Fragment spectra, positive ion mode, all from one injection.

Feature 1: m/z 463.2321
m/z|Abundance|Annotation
85.0285|1733|C4H5O2+
95.0127|901|C5H3O2+
113.0232|981|C5H5O3+
131.0339|975|C5H7O4+
141.0182|7495|C6H5O4+
149.0597|955|C9H9O2+
159.0288|882|C6H7O5+
163.0753|817|C10H11O2+
165.0911|1465|C10H13O2+
191.1066|10000|C12H15O2+
205.1223|8418|C13H17O2+
217.1224|2354|C14H17O2+
245.1534|1532|C16H21O2+
287.2000|5913|C19H27O2+
Interpretation: Composition C25H35O8+; not identified further. Retention time: 310 s.

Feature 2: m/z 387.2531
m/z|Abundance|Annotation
81.0701|1954|C6H9+
95.0856|895|C7H11+
109.1014|706|C8H13+
123.1168|810|C9H15+
155.0855|1848|C12H11+
165.0911|6982|C10H13O2+
173.0965|931|C12H13O+
183.1167|940|C14H15+
203.1069|2949|C13H15O2+
205.1220|2001|C13H17O2+
311.2010|1648|C21H27O2+
369.2424|10000|C24H33O3+
370.2435|674|
387.2513|3064|C24H35O4+ precursor
Interpretation: Composition C24H35O4+; not identified further. Retention time: 308 s.

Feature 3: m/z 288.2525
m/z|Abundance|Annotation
57.0703|205|
70.0654|1354|C4H8N+
88.0757|10000|C4H10NO+
106.0862|1959|C4H12NO2+
227.2005|4946|C14H27O2+
228.2037|245|
288.2527|2588|C16H34NO3+ precursor
Interpretation: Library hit: Lauryl diethanolamide; C16H33NO3; [M+H]+; CCCCCCCCCCCC(=O)N(CCO)CCO. Chain isomers are possible. Belongs to Lipids and lipid-like molecules > Fatty Acyls. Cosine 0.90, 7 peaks. Retention time: 309 s.

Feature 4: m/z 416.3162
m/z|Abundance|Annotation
76.0395|10000|C2H6NO2+
81.0700|2328|C6H9+
85.0649|2917|C5H9O+
95.0856|1833|C7H11+
107.0855|1316|C8H11+
109.1012|1578|C8H13+
121.1012|1257|C9H13+
135.1166|1484|C10H15+
147.1166|1196|C11H15+
161.1324|1450|C12H17+
213.1638|1506|C16H21+
323.2724|4067|C24H35+
341.2826|1644|C24H37O+
416.3152|2482|C26H42NO3+ precursor
Interpretation: Composition C26H42NO3+; not identified further. Likely class: Steroids and steroid derivatives. Retention time: 301 s.

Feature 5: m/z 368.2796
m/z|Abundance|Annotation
60.0812|1930|C3H10N+
67.0546|374|C5H7+
69.0702|3848|C5H9+
81.0700|941|C6H9+
85.0285|10000|C4H5O2+
95.0855|958|C7H11+
97.1013|1094|C7H13+
107.0855|418|
109.1014|1447|C8H13+
123.1168|530|C9H15+
149.1321|383|
171.0653|1165|
189.1635|816|C14H21+
368.2798|7358|C21H38NO4+ precursor
Interpretation: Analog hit: CAR 18:2 | [M+H]+ | delta -56.0626 | -C4H8. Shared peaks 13, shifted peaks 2. Formula C21H37NO4, [M+H]+. Probably C4H8 fewer (shorter chain); the site is not known. Treat the relationship as a lead only. Retention time: 303 s.

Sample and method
Source: Homo sapiens
MS platform: Q Exactive
Sample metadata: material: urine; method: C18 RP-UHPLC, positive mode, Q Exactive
Data set: IIN - Seed Urine Data
